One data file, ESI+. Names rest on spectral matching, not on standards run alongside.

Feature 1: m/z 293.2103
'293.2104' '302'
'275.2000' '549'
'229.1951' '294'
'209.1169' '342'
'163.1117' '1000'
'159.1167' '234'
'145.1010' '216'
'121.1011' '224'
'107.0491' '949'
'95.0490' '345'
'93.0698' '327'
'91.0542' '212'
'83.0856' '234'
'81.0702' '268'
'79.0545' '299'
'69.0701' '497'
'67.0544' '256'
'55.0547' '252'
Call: Fragment formulas: 275.2000 C18H27O2+, 163.1117 C11H15O+, 107.0491 C7H7O+. Ion formula C18H29O3+; adduct and structure open. Likely class: Fatty Acyls. Retention time: 6.3 min.

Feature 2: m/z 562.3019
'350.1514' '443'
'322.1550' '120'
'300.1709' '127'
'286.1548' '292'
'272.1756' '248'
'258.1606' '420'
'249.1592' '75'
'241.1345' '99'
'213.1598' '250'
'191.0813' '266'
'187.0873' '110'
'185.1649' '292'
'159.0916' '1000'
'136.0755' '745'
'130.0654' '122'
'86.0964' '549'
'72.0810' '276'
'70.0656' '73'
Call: Main product ions: 286.1548 C16H20N3O2+, 258.1606 C15H20N3O+, 185.1649 C10H21N2O+, 159.0916 C10H11N2+, 136.0755 C8H10NO+, 86.0964 C5H12N+. Ion C31H40N5O5+, likely [M+H]+ of C31H39N5O5; structure open. Likely class: Carboxylic acids and derivatives. Retention time: 6.3 min.

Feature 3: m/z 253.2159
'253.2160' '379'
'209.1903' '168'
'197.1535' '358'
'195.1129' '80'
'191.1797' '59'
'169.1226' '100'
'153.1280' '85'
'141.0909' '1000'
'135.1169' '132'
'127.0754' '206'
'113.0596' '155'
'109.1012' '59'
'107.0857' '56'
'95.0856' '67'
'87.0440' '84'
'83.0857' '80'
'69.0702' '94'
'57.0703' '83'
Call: Fragments: 197.1535 C12H21O2+, 141.0909 C8H13O2+. Ion formula C16H29O2+; adduct and structure open. Retention time: 6.5 min.

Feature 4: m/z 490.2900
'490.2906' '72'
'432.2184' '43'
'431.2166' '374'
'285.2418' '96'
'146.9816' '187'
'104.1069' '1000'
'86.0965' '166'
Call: Peaks explained: 431.2166 C19H37NaO7P+, 146.9816 C2H5NaO4P+, 104.1069 C5H14NO+. Lipid LPC 14:0 (C22H46NO7P, [M+Na]+), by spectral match. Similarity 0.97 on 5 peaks. Retention time: 6.4 min.

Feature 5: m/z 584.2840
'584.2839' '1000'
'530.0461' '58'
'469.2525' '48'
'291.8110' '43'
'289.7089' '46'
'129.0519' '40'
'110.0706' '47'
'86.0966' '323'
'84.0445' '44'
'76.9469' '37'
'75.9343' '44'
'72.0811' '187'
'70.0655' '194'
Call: Ion C31H39N5NaO5+, likely [M+Na]+ of C31H39N5O5; structure open. Likely class: Carboxylic acids and derivatives. Another ion of the same compound would help confirm this. Retention time: 6.3 min.

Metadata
Source given for the study: food fermentation metagenome
Acquired on: Q Exactive
Preparation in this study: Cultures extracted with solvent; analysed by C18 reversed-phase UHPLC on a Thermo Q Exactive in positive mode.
Method: C18 RP-UHPLC positive, Q Exactive
Data set: cheese cultures - Jan 2018
MassIVE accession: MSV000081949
